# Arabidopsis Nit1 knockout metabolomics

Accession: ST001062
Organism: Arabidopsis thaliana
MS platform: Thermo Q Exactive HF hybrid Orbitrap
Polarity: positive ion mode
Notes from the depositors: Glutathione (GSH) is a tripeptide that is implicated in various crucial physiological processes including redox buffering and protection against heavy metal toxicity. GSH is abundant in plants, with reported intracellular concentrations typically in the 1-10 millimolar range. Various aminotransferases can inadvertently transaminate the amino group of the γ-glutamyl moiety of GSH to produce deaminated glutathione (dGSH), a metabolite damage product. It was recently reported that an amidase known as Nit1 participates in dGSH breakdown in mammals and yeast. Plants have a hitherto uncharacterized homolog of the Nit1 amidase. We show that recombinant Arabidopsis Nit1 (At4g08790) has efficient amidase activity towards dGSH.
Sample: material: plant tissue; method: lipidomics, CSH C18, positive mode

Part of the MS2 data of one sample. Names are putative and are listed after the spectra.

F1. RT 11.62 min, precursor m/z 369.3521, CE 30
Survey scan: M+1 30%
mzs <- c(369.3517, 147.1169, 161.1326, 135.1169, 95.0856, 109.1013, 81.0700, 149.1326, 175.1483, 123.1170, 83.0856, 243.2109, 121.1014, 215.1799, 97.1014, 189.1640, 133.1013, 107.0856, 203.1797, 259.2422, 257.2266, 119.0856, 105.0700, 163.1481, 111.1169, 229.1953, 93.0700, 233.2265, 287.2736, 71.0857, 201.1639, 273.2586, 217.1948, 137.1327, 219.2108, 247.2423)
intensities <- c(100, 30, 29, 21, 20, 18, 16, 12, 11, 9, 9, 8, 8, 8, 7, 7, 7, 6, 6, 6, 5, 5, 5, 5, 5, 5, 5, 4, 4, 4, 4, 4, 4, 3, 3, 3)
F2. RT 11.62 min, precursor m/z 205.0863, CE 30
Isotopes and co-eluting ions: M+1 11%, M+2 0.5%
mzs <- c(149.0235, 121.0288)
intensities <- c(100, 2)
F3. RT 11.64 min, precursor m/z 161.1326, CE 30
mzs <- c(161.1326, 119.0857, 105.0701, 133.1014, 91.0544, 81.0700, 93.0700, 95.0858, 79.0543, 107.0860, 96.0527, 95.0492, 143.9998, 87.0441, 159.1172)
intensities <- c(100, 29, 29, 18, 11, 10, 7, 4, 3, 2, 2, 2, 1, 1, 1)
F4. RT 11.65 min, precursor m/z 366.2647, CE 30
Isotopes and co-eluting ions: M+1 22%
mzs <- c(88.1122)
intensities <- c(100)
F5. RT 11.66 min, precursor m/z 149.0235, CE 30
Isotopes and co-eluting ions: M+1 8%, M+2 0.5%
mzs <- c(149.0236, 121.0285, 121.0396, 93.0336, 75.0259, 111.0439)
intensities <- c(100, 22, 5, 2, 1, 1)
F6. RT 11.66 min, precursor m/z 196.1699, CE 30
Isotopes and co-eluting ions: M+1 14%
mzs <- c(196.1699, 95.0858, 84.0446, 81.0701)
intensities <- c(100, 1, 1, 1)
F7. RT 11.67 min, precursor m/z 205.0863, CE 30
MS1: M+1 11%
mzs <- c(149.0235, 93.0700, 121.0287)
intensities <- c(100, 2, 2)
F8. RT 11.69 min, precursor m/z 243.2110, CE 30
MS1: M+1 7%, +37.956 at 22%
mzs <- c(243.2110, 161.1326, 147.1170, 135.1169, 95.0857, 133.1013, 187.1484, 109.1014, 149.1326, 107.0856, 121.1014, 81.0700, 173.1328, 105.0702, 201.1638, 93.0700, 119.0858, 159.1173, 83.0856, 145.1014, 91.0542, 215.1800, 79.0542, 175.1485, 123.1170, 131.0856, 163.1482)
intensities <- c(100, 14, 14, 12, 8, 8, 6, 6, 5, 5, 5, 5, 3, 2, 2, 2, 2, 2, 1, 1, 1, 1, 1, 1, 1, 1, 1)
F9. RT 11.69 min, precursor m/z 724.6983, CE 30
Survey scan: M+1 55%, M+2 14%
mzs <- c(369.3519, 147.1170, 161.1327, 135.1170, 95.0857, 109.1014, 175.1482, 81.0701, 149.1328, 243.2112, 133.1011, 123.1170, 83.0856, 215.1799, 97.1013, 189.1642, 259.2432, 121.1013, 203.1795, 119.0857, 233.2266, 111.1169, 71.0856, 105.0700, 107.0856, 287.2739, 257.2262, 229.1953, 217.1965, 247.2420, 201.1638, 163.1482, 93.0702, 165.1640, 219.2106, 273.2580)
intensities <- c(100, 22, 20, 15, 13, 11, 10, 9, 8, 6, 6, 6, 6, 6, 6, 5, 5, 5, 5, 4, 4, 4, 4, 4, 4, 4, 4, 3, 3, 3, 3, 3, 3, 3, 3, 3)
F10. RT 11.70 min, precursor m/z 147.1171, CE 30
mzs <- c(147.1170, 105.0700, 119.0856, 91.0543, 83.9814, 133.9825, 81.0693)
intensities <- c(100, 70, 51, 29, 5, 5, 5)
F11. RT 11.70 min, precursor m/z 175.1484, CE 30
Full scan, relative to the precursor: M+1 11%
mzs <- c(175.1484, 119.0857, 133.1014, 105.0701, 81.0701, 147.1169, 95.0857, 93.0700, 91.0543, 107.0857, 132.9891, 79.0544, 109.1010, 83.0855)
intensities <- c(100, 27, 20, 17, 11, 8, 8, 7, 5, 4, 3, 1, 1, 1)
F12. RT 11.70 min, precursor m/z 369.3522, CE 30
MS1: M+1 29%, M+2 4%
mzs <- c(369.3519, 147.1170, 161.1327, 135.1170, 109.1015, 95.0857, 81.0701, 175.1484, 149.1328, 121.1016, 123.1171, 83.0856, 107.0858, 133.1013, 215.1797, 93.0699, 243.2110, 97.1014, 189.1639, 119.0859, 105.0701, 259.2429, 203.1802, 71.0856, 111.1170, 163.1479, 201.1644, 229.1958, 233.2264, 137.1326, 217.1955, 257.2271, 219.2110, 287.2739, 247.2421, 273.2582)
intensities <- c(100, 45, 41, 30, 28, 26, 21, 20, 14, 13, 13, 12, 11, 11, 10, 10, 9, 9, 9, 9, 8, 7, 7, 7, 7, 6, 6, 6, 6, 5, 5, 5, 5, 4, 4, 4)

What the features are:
F1 (369.3521): Ion formula C27H45+; adduct and structure open. Class: Steroids and steroid derivatives.
Fragment ions: 369.3517 C27H45+ precursor; 287.2736 C21H35+; 273.2586 C20H33+; 259.2422 C19H31+; 257.2266 C19H29+; 247.2423 C18H31+; 243.2109 C18H27+; 233.2265 C17H29+; 229.1953 C17H25+; 219.2108 C16H27+; 217.1948 C16H25+; 215.1799 C16H23+; 203.1797 C15H23+; 201.1639 C15H21+; 189.1640 C14H21+; 175.1483 C13H19+; 163.1481 C12H19+; 161.1326 C12H17+; 149.1326 C11H17+; 147.1169 C11H15+; 137.1327 C10H17+; 135.1169 C10H15+; 133.1013 C10H13+; 123.1170 C9H15+; 119.0856 C9H11+; 111.1169 C8H15+; 109.1013 C8H13+; 107.0856 C8H11+; 105.0700 C8H9+; 97.1014 C7H13+; 95.0856 C7H11+; 93.0700 C7H9+; 83.0856 C6H11+; 81.0700 C6H9+; 71.0857 C5H11+
F2 (205.0863): Ion formula C12H13O3+; adduct and structure open.
Fragment ions: 149.0235 C8H5O3+
F3 (161.1326): Ion formula C12H17+; adduct and structure open.
Fragment ions: 161.1326 C12H17+ precursor; 133.1014 C10H13+; 119.0857 C9H11+; 107.0860 C8H11+; 105.0701 C8H9+; 95.0858 C7H11+; 93.0700 C7H9+; 91.0544 C7H7+; 81.0700 C6H9+; 79.0543 C6H7+
F4 (366.2647): Ion formula C21H36NO4+; adduct and structure open.
Fragment ions: 88.1122 C5H14N+
F5 (149.0235): Ion formula C8H5O3+; adduct and structure open.
Fragment ions: 149.0236 C8H5O3+ precursor; 121.0285 C7H5O2+; 93.0336 C6H5O+
F6 (196.1699): Ion formula C12H22NO+; adduct and structure open.
Fragment ions: 196.1699 C12H22NO+ precursor; 95.0858 C7H11+; 84.0446 C4H6NO+; 81.0701 C6H9+
F7 (205.0863): Ion formula C12H13O3+; adduct and structure open.
Fragment ions: 149.0235 C8H5O3+
Possible structures for C12H14O4 [M+H-H2O]+ (probability): Diethyl phthalate, CCOC(=O)c1ccccc1C(=O)OCC (0.27); none of these (0.73)
F8 (243.2110): Ion formula C18H27+; adduct and structure open.
Fragment ions: 243.2110 C18H27+ precursor; 215.1800 C16H23+; 201.1638 C15H21+; 187.1484 C14H19+; 175.1485 C13H19+; 173.1328 C13H17+; 163.1482 C12H19+; 161.1326 C12H17+; 159.1173 C12H15+; 149.1326 C11H17+; 147.1170 C11H15+; 145.1014 C11H13+; 135.1169 C10H15+; 133.1013 C10H13+; 131.0856 C10H11+; 123.1170 C9H15+; 119.0858 C9H11+; 109.1014 C8H13+; 107.0856 C8H11+; 105.0702 C8H9+; 95.0857 C7H11+; 93.0700 C7H9+; 91.0542 C7H7+; 83.0856 C6H11+; 81.0700 C6H9+; 79.0542 C6H7+
F9 (724.6983): [M+NH4]+ of CE 22:1, C49H86O2 (rule-based lipid annotation).
Fragment ions: 369.3519 C27H45+; 259.2432 C19H31+; 243.2112 C18H27+; 233.2266 C17H29+; 215.1799 C16H23+; 203.1795 C15H23+; 189.1642 C14H21+; 175.1482 C13H19+; 161.1327 C12H17+; 149.1328 C11H17+; 147.1170 C11H15+; 135.1170 C10H15+; 133.1011 C10H13+; 123.1170 C9H15+; 119.0857 C9H11+; 111.1169 C8H15+; 109.1014 C8H13+; 97.1013 C7H13+; 95.0857 C7H11+; 83.0856 C6H11+; 81.0701 C6H9+
F10 (147.1171): Ion formula C11H15+; adduct and structure open.
Fragment ions: 147.1170 C11H15+ precursor; 119.0856 C9H11+; 105.0700 C8H9+; 91.0543 C7H7+; 81.0693 C6H9+
F11 (175.1484): Ion formula C13H19+; adduct and structure open.
Fragment ions: 175.1484 C13H19+ precursor; 147.1169 C11H15+; 133.1014 C10H13+; 119.0857 C9H11+; 107.0857 C8H11+; 105.0701 C8H9+; 95.0857 C7H11+; 93.0700 C7H9+; 91.0543 C7H7+; 81.0701 C6H9+; 79.0544 C6H7+
F12 (369.3522): Ion formula C27H45+; adduct and structure open. Class: Steroids and steroid derivatives.
Fragment ions: 369.3519 C27H45+ precursor; 287.2739 C21H35+; 273.2582 C20H33+; 259.2429 C19H31+; 257.2271 C19H29+; 247.2421 C18H31+; 243.2110 C18H27+; 233.2264 C17H29+; 229.1958 C17H25+; 219.2110 C16H27+; 217.1955 C16H25+; 215.1797 C16H23+; 203.1802 C15H23+; 201.1644 C15H21+; 189.1639 C14H21+; 175.1484 C13H19+; 163.1479 C12H19+; 161.1327 C12H17+; 149.1328 C11H17+; 147.1170 C11H15+; 137.1326 C10H17+; 135.1170 C10H15+; 133.1013 C10H13+; 123.1171 C9H15+; 119.0859 C9H11+; 111.1170 C8H15+; 109.1015 C8H13+; 107.0858 C8H11+; 105.0701 C8H9+; 97.1014 C7H13+; 95.0857 C7H11+; 93.0699 C7H9+; 83.0856 C6H11+; 81.0701 C6H9+; 71.0856 C5H11+
